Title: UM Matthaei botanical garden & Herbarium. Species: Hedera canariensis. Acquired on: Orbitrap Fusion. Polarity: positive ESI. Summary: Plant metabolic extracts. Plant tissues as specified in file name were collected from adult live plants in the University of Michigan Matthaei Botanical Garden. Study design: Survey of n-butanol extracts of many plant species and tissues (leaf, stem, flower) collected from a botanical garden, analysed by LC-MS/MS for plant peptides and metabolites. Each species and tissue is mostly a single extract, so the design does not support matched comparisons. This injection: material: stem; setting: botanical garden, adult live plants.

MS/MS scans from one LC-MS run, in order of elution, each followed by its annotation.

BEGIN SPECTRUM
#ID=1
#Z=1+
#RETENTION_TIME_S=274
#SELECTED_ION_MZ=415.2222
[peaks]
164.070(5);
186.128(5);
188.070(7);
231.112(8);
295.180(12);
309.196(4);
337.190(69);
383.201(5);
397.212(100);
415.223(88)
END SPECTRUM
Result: C23H31N2O5+; most likely C23H30N2O5 as [M+H]+. No structure assigned. Confidence 0.98.
Chance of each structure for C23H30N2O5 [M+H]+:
  19(S)-Hydroxyconopharyngine, COC(=O)C12CC3CC(C(C)O)C1N(CCc1c2[nH]c2cc(OC)c(OC)cc12)C3 0.17
  3-hydroxy-conopharyngine, CCC1CC2CC3(C(=O)OC)c4[nH]c5cc(OC)c(OC)cc5c4CCN(C2O)C13 0.03
  something else 0.80
Assigned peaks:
  164.070 C9H10NO2+
  186.128 C13H16N+
  188.070 C11H10NO2+
  231.112 C13H15N2O2+
  295.180 C19H23N2O+
  309.196 C20H25N2O+
  337.190 C21H25N2O2+ (C2H6O3 lost)
  397.212 C23H29N2O4+ (H2O lost)
  415.223 C23H31N2O5+ precursor

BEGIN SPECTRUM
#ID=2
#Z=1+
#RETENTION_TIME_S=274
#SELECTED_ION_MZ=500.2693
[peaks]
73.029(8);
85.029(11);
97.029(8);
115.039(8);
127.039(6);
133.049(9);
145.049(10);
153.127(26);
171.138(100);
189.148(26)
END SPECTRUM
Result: C21H42NO12+; most likely C21H38O12 as [M+NH4]+. No structure assigned. Confidence 0.97.
Assigned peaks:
  73.029 C3H5O2+
  85.029 C4H5O2+
  97.029 C5H5O2+
  115.039 C5H7O3+
  127.039 C6H7O3+
  133.049 C5H9O4+
  145.049 C6H9O4+
  153.127 C10H17O+
  171.138 C10H19O2+
  189.148 C10H21O3+

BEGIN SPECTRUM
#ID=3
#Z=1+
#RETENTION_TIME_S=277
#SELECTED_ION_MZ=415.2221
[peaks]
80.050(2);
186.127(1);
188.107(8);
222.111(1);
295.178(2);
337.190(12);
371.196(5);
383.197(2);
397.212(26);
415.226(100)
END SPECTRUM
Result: Not annotated.

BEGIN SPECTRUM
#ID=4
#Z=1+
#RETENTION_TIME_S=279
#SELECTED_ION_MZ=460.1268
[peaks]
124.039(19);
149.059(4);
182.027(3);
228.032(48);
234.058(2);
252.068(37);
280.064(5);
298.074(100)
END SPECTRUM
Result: The ion is C19H26NO10S+. Confidence 0.99.
Assigned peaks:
  124.039 C6H6NO2+
  149.059 C9H9O2+
  228.032 C9H10NO4S+
  252.068 C12H14NO3S+
  280.064 C13H14NO4S+
  298.074 C13H16NO5S+

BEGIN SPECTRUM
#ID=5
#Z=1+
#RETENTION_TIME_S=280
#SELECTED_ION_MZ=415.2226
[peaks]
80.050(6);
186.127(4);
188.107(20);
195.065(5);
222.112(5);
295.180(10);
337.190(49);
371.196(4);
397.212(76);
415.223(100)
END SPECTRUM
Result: C23H31N2O5+; most likely C23H30N2O5 as [M+H]+. No structure assigned. Confidence 0.98.
Chance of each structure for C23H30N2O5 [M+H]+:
  19(S)-Hydroxyconopharyngine, COC(=O)C12CC3CC(C(C)O)C1N(CCc1c2[nH]c2cc(OC)c(OC)cc12)C3 0.17
  3-hydroxy-conopharyngine, CCC1CC2CC3(C(=O)OC)c4[nH]c5cc(OC)c(OC)cc5c4CCN(C2O)C13 0.03
  something else 0.80
Assigned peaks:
  80.050 C5H6N+
  186.127 C13H16N+
  188.107 C12H14NO+
  195.065 C10H11O4+
  222.112 C12H16NO3+
  295.180 C19H23N2O+
  337.190 C21H25N2O2+ (C2H6O3 lost)
  371.196 C21H27N2O4+ (C2H4O lost)
  397.212 C23H29N2O4+ (H2O lost)
  415.223 C23H31N2O5+ precursor

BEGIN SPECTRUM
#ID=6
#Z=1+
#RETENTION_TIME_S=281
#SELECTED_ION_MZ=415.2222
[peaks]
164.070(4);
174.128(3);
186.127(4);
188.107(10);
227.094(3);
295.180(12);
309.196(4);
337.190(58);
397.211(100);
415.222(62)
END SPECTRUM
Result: C23H31N2O5+; most likely C23H30N2O5 as [M+H]+. No structure assigned. Confidence 0.99.
Chance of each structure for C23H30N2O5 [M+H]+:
  19(S)-Hydroxyconopharyngine, COC(=O)C12CC3CC(C(C)O)C1N(CCc1c2[nH]c2cc(OC)c(OC)cc12)C3 0.18
  3-hydroxy-conopharyngine, CCC1CC2CC3(C(=O)OC)c4[nH]c5cc(OC)c(OC)cc5c4CCN(C2O)C13 0.03
  something else 0.79
Assigned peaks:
  164.070 C9H10NO2+
  188.107 C12H14NO+
  295.180 C19H23N2O+
  337.190 C21H25N2O2+ (C2H6O3 lost)
  397.211 C23H29N2O4+ (H2O lost)
  415.222 C23H31N2O5+ precursor

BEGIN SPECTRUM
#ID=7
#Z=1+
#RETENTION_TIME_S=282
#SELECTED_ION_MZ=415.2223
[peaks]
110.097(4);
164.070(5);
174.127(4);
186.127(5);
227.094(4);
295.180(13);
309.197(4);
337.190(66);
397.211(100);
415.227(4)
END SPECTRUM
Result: C23H31N2O5+; most likely C23H30N2O5 as [M+H]+. No structure assigned. Confidence 0.99.
Chance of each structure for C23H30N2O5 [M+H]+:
  19(S)-Hydroxyconopharyngine, COC(=O)C12CC3CC(C(C)O)C1N(CCc1c2[nH]c2cc(OC)c(OC)cc12)C3 0.18
  3-hydroxy-conopharyngine, CCC1CC2CC3(C(=O)OC)c4[nH]c5cc(OC)c(OC)cc5c4CCN(C2O)C13 0.03
  something else 0.79
Assigned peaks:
  164.070 C9H10NO2+
  186.127 C13H16N+
  295.180 C19H23N2O+
  337.190 C21H25N2O2+ (C2H6O3 lost)
  397.211 C23H29N2O4+ (H2O lost)
  415.227 C23H31N2O5+ precursor

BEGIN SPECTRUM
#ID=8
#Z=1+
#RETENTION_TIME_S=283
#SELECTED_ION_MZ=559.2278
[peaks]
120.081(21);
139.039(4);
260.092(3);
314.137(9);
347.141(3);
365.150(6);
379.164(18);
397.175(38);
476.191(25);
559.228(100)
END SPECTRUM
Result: C28H35N2O10+; most likely C28H34N2O10 as [M+H]+. No structure assigned. Confidence 0.94.
Assigned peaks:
  120.081 C8H10N+
  139.039 C7H7O3+
  260.092 C14H14NO4+
  314.137 C18H20NO4+
  365.150 C21H21N2O4+
  397.175 C22H25N2O5+
  476.191 C24H30NO9+ (C4H5NO lost)
  559.228 C28H35N2O10+ precursor

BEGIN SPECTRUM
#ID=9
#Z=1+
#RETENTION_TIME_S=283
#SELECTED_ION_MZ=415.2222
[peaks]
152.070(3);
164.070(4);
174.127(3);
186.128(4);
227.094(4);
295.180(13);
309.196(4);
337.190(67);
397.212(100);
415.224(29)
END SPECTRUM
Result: C23H31N2O5+; most likely C23H30N2O5 as [M+H]+. No structure assigned. Confidence 0.99.
Chance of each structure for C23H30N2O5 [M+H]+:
  19(S)-Hydroxyconopharyngine, COC(=O)C12CC3CC(C(C)O)C1N(CCc1c2[nH]c2cc(OC)c(OC)cc12)C3 0.18
  3-hydroxy-conopharyngine, CCC1CC2CC3(C(=O)OC)c4[nH]c5cc(OC)c(OC)cc5c4CCN(C2O)C13 0.03
  something else 0.79
Assigned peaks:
  164.070 C9H10NO2+
  295.180 C19H23N2O+
  309.196 C20H25N2O+
  337.190 C21H25N2O2+ (C2H6O3 lost)
  397.212 C23H29N2O4+ (H2O lost)
  415.224 C23H31N2O5+ precursor

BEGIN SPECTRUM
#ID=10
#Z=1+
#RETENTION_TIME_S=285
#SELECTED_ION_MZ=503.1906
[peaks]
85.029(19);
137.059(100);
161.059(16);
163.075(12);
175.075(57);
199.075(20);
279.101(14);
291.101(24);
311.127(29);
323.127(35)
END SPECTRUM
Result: The ion is C26H31O10+. Confidence 1.00.
Assigned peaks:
  85.029 C4H5O2+
  137.059 C8H9O2+
  161.059 C10H9O2+
  163.075 C10H11O2+
  175.075 C11H11O2+
  199.075 C13H11O2+
  279.101 C18H15O3+
  291.101 C19H15O3+
  311.127 C19H19O4+
  323.127 C20H19O4+

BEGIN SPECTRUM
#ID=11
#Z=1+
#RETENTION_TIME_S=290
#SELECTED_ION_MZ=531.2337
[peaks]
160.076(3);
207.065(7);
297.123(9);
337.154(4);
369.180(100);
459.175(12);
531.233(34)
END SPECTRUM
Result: C27H35N2O9+; most likely C27H34N2O9 as [M+H]+. No structure assigned. Confidence 0.98.
Chance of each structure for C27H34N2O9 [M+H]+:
  Glabratine, C=CC(CO)C1CC2c3[nH]c4cccc(OC5OC(CO)C(O)C(O)C5O)c4c3CCN2C=C1C(=O)OC 0.34
  something else 0.66
Assigned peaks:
  207.065 C11H11O4+
  297.123 C17H17N2O3+
  369.180 C21H25N2O4+
  459.175 C23H27N2O8+ (C4H8O lost)
  531.233 C27H35N2O9+ precursor

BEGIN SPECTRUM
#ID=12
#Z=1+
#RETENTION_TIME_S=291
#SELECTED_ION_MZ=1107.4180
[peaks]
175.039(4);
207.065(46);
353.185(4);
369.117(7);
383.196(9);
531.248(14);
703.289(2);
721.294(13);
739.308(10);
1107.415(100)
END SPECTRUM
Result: No annotation.

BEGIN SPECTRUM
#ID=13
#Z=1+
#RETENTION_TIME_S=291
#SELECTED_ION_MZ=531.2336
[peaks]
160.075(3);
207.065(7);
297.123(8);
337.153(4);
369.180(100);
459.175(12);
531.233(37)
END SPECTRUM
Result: C27H35N2O9+; most likely C27H34N2O9 as [M+H]+. No structure assigned. Confidence 0.98.
Chance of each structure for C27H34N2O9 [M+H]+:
  Glabratine, C=CC(CO)C1CC2c3[nH]c4cccc(OC5OC(CO)C(O)C(O)C5O)c4c3CCN2C=C1C(=O)OC 0.34
  something else 0.66
Assigned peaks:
  207.065 C11H11O4+
  297.123 C17H17N2O3+
  337.153 C20H21N2O3+
  369.180 C21H25N2O4+
  459.175 C23H27N2O8+ (C4H8O lost)
  531.233 C27H35N2O9+ precursor

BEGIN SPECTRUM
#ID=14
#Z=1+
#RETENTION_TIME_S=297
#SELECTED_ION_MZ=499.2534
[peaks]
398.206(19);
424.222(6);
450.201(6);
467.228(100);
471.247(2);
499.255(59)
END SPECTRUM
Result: Unknown.

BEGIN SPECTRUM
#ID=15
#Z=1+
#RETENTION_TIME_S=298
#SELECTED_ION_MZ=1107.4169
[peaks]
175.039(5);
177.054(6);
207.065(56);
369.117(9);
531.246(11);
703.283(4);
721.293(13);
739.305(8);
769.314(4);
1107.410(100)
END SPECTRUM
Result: Unassigned.

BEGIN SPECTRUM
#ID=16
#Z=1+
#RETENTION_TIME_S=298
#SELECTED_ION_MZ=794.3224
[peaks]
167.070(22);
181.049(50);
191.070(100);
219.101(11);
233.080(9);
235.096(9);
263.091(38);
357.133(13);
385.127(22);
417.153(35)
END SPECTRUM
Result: C38H52NO17+; most likely C38H48O17 as [M+NH4]+. No structure assigned. Confidence 0.94.
Assigned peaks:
  167.070 C9H11O3+
  181.049 C9H9O4+
  191.070 C11H11O3+
  219.101 C13H15O3+
  233.080 C13H13O4+
  235.096 C13H15O4+
  263.091 C14H15O5+
  357.133 C20H21O6+
  385.127 C21H21O7+
  417.153 C22H25O8+

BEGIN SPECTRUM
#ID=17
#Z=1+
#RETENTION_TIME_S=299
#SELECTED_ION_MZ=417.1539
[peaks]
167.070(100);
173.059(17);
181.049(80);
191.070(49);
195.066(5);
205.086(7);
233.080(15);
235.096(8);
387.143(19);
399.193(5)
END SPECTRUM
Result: The ion is C22H25O8+. Confidence 1.00.
Assigned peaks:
  167.070 C9H11O3+
  173.059 C11H9O2+
  181.049 C9H9O4+
  191.070 C11H11O3+
  195.066 C10H11O4+
  205.086 C12H13O3+
  233.080 C13H13O4+
  235.096 C13H15O4+
  387.143 C21H23O7+ (CH2O lost)

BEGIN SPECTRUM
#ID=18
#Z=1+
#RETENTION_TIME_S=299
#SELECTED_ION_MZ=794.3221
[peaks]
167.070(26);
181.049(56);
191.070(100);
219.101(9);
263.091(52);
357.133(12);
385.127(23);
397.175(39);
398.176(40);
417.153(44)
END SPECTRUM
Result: C38H52NO17+; most likely C38H48O17 as [M+NH4]+. No structure assigned. Confidence 0.92.
Assigned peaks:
  167.070 C9H11O3+
  181.049 C9H9O4+
  191.070 C11H11O3+
  219.101 C13H15O3+
  263.091 C14H15O5+
  357.133 C20H21O6+
  385.127 C21H21O7+
  417.153 C22H25O8+

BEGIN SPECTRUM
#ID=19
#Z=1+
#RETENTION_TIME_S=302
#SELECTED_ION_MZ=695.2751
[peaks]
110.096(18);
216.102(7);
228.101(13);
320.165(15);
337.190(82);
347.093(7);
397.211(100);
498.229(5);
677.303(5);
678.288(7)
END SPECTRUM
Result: Not annotated.

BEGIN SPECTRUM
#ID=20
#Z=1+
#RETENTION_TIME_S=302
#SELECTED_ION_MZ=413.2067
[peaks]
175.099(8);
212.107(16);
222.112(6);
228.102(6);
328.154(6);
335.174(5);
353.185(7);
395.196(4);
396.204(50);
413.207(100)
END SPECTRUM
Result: The ion is C23H29N2O5+. Confidence 1.00.
Assigned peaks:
  175.099 C11H13NO+•
  212.107 C14H14NO+
  222.112 C12H16NO3+
  228.102 C14H14NO2+
  328.154 C19H22NO4+ (C4H7NO lost)
  335.174 C21H23N2O2+ (C2H6O3 lost)
  353.185 C21H25N2O3+ (C2H4O2 lost)
  395.196 C23H27N2O4+ (H2O lost)
  396.204 C23H28N2O4+•
  413.207 C23H29N2O5+ precursor

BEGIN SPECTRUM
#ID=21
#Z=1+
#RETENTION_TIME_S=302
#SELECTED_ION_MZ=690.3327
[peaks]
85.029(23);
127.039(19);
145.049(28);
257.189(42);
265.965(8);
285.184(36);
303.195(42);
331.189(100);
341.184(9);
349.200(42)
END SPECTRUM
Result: C32H52NO15+; most likely C32H48O15 as [M+NH4]+. No structure assigned. Confidence 0.98.
Assigned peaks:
  85.029 C4H5O2+
  127.039 C6H7O3+
  145.049 C6H9O4+
  257.189 C18H25O+
  285.184 C19H25O2+
  303.195 C19H27O3+
  331.189 C20H27O4+
  349.200 C20H29O5+

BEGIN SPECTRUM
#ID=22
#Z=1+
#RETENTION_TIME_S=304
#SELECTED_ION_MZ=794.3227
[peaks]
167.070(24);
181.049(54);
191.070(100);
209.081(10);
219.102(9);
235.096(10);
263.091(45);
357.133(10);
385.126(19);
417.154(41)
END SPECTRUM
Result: C38H52NO17+; most likely C38H48O17 as [M+NH4]+. No structure assigned. Confidence 0.94.
Assigned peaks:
  167.070 C9H11O3+
  181.049 C9H9O4+
  191.070 C11H11O3+
  209.081 C11H13O4+
  219.102 C13H15O3+
  235.096 C13H15O4+
  263.091 C14H15O5+
  357.133 C20H21O6+
  417.154 C22H25O8+

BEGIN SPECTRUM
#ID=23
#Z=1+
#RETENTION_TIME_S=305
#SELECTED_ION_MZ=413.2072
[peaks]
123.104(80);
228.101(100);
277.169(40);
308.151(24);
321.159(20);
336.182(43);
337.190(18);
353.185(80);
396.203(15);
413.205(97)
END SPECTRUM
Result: C23H29N2O5+; most likely C23H28N2O5 as [M+H]+. No structure assigned. Confidence 0.99.
Chance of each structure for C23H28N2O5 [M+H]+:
  CC=C1C[N+]2([O-])CCc3c([nH]c4ccccc34)C(COC(C)=O)(C(=O)OC)C1CC2 (in silico) 0.12
  something else 0.88
Assigned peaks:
  228.101 C14H14NO2+
  277.169 C19H21N2+
  308.151 C19H20N2O2+•
  321.159 C20H21N2O2+ (C3H8O3 lost)
  336.182 C21H24N2O2+•
  337.190 C21H25N2O2+ (C2H4O3 lost)
  353.185 C21H25N2O3+ (C2H4O2 lost)
  396.203 C23H28N2O4+•
  413.205 C23H29N2O5+ precursor

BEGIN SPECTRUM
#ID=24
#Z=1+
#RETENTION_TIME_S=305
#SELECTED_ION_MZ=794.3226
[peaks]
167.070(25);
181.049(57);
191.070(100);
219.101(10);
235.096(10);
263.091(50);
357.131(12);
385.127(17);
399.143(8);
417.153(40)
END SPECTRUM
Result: C38H52NO17+; most likely C38H48O17 as [M+NH4]+. No structure assigned. Confidence 0.94.
Assigned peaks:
  167.070 C9H11O3+
  181.049 C9H9O4+
  191.070 C11H11O3+
  219.101 C13H15O3+
  235.096 C13H15O4+
  263.091 C14H15O5+
  385.127 C21H21O7+
  399.143 C22H23O7+
  417.153 C22H25O8+

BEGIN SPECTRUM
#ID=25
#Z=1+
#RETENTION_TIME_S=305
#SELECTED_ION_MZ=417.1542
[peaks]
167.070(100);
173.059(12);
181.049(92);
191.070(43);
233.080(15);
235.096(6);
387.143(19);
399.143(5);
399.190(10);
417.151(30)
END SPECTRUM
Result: The ion is C22H25O8+. Confidence 1.00.
Assigned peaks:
  167.070 C9H11O3+
  173.059 C11H9O2+
  181.049 C9H9O4+
  191.070 C11H11O3+
  233.080 C13H13O4+
  235.096 C13H15O4+
  387.143 C21H23O7+ (CH2O lost)
  399.143 C22H23O7+ (H2O lost)
  417.151 C22H25O8+ precursor

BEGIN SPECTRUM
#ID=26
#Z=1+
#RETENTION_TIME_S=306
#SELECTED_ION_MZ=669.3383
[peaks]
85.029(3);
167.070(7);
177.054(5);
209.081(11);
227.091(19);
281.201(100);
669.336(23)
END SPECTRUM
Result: No annotation.

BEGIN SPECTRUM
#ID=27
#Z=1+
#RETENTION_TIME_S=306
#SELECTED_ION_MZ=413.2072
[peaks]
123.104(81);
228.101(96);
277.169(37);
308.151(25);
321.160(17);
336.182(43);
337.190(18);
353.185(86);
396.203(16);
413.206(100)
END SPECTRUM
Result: C23H29N2O5+; most likely C23H28N2O5 as [M+H]+. No structure assigned. Confidence 0.99.
Chance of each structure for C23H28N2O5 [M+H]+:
  CC=C1C[N+]2([O-])CCc3c([nH]c4ccccc34)C(COC(C)=O)(C(=O)OC)C1CC2 (in silico) 0.12
  something else 0.88
Assigned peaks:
  228.101 C14H14NO2+
  277.169 C19H21N2+
  308.151 C19H20N2O2+•
  321.160 C20H21N2O2+ (C3H8O3 lost)
  336.182 C21H24N2O2+•
  337.190 C21H25N2O2+ (C2H4O3 lost)
  353.185 C21H25N2O3+ (C2H4O2 lost)
  413.206 C23H29N2O5+ precursor

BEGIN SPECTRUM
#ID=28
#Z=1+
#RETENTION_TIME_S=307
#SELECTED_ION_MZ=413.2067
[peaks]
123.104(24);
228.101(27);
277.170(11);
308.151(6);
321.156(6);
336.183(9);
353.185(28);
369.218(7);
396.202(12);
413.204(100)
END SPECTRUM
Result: The ion is C23H29N2O5+. Confidence 1.00.
Assigned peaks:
  228.101 C14H14NO2+
  277.170 C19H21N2+
  308.151 C19H20N2O2+•
  321.156 C17H23NO5+•
  336.183 C21H24N2O2+•
  353.185 C21H25N2O3+ (C2H4O2 lost)
  369.218 C22H29N2O3+ (CO2 lost)
  413.204 C23H29N2O5+ precursor

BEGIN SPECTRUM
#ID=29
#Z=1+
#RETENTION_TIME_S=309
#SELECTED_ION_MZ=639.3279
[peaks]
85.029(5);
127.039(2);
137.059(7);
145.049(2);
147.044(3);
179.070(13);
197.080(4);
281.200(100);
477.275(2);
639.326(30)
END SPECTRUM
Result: Unassigned.

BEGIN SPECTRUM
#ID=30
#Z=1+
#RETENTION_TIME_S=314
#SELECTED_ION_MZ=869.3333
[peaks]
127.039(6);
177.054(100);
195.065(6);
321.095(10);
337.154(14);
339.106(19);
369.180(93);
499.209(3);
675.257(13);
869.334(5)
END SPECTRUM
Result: No annotation.

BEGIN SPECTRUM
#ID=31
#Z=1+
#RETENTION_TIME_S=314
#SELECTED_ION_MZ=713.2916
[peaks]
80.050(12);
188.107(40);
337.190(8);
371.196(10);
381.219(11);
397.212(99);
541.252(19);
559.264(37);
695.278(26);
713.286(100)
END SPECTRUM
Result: Not annotated.

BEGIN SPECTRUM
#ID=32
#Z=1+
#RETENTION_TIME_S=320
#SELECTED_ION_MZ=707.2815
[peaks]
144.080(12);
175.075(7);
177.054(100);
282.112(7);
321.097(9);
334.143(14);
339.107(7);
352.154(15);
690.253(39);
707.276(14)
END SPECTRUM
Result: C37H43N2O12+; most likely C37H42N2O12 as [M+H]+. No structure assigned. Confidence 0.92.
Chance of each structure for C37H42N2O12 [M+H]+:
  C=CC1C(OC2OC(COC(=O)C=Cc3ccc(O)c(OC)c3)C(O)C(O)C2O)OC=C(C(=O)OC)C1CC1NCCc2c1[nH]c1ccccc21 (in silico) 0.09
  C=CC1C(OC2OC(CO)C(O)C(O)C2OC(=O)C=Cc2ccc(O)c(OC)c2)OC=C(C(=O)OC)C1CC1NCCc2c1[nH]c1ccccc21 (in silico) 0.05
  something else 0.86
Assigned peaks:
  144.080 C10H10N+
  175.075 C11H11O2+
  177.054 C10H9O3+
  282.112 C17H16NO3+
  321.097 C16H17O7+
  334.143 C21H20NO3+
  339.107 C16H19O8+
  352.154 C21H22NO4+
  690.253 C37H40NO12+ (NH3 lost)
  707.276 C37H43N2O12+ precursor

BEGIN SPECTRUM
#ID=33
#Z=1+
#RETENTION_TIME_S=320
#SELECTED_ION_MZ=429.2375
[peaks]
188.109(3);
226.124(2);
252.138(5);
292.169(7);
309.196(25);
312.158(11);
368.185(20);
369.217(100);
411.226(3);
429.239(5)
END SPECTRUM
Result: C24H33N2O5+; most likely C24H32N2O5 as [M+H]+. No structure assigned. Confidence 0.94.
Assigned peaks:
  252.138 C17H18NO+
  292.169 C20H22NO+
  309.196 C20H25N2O+
  312.158 C19H22NO3+
  368.185 C22H26NO4+ (C2H7NO lost)
  369.217 C22H29N2O3+ (C2H4O2 lost)
  429.239 C24H33N2O5+ precursor

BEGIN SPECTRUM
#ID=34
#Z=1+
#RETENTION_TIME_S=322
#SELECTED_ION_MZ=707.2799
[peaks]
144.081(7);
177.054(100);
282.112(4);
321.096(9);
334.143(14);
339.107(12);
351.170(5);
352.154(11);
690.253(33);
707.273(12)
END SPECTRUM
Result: C37H43N2O12+; most likely C37H42N2O12 as [M+H]+. No structure assigned. Confidence 0.93.
Chance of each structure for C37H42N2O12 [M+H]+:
  C=CC1C(OC2OC(COC(=O)C=Cc3ccc(O)c(OC)c3)C(O)C(O)C2O)OC=C(C(=O)OC)C1CC1NCCc2c1[nH]c1ccccc21 (in silico) 0.09
  C=CC1C(OC2OC(CO)C(O)C(O)C2OC(=O)C=Cc2ccc(O)c(OC)c2)OC=C(C(=O)OC)C1CC1NCCc2c1[nH]c1ccccc21 (in silico) 0.05
  something else 0.86
Assigned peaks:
  144.081 C10H10N+
  177.054 C10H9O3+
  282.112 C17H16NO3+
  321.096 C16H17O7+
  334.143 C21H20NO3+
  339.107 C16H19O8+
  351.170 C21H23N2O3+
  352.154 C21H22NO4+
  690.253 C37H40NO12+ (NH3 lost)
  707.273 C37H43N2O12+ precursor

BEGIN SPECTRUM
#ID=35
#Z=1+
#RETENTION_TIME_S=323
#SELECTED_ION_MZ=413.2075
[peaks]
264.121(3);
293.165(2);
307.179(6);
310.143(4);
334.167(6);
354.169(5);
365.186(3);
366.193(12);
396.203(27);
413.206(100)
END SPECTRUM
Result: C23H29N2O5+; most likely C23H28N2O5 as [M+H]+. No structure assigned. Confidence 0.95.
Assigned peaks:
  293.165 C19H21N2O+
  307.179 C20H23N2O+
  310.143 C19H20NO3+
  334.167 C21H22N2O2+•
  354.169 C21H24NO4+ (C2H5NO lost)
  365.186 C22H25N2O3+ (CH4O2 lost)
  366.193 C22H26N2O3+•
  396.203 C23H28N2O4+•
  413.206 C23H29N2O5+ precursor

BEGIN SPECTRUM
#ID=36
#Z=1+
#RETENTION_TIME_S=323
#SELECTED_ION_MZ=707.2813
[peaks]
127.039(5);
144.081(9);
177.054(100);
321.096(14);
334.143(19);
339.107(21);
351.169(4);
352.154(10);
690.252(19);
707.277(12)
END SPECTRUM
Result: C37H43N2O12+; most likely C37H42N2O12 as [M+H]+. No structure assigned. Likely class: Prenol lipids. Confidence 0.93.
Chance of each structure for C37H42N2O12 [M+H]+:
  C=CC1C(OC2OC(COC(=O)C=Cc3ccc(O)c(OC)c3)C(O)C(O)C2O)OC=C(C(=O)OC)C1CC1NCCc2c1[nH]c1ccccc21 (in silico) 0.09
  C=CC1C(OC2OC(CO)C(O)C(O)C2OC(=O)C=Cc2ccc(O)c(OC)c2)OC=C(C(=O)OC)C1CC1NCCc2c1[nH]c1ccccc21 (in silico) 0.05
  something else 0.86
Assigned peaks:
  127.039 C6H7O3+
  144.081 C10H10N+
  177.054 C10H9O3+
  321.096 C16H17O7+
  334.143 C21H20NO3+
  339.107 C16H19O8+
  352.154 C21H22NO4+
  690.252 C37H40NO12+ (NH3 lost)
  707.277 C37H43N2O12+ precursor

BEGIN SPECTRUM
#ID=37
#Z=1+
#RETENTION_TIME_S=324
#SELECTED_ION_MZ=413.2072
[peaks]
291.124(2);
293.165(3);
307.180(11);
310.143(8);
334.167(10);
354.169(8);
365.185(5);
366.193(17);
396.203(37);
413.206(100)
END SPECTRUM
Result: C23H29N2O5+; most likely C23H28N2O5 as [M+H]+. No structure assigned. Confidence 0.95.
Assigned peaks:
  293.165 C19H21N2O+
  307.180 C20H23N2O+
  310.143 C19H20NO3+
  334.167 C21H22N2O2+•
  354.169 C21H24NO4+ (C2H5NO lost)
  365.185 C22H25N2O3+ (CH4O2 lost)
  366.193 C22H26N2O3+•
  396.203 C23H28N2O4+•
  413.206 C23H29N2O5+ precursor

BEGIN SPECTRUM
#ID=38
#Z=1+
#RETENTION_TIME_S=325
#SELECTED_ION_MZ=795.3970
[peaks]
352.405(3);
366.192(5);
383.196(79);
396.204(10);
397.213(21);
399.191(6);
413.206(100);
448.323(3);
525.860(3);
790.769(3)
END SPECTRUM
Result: Unknown.
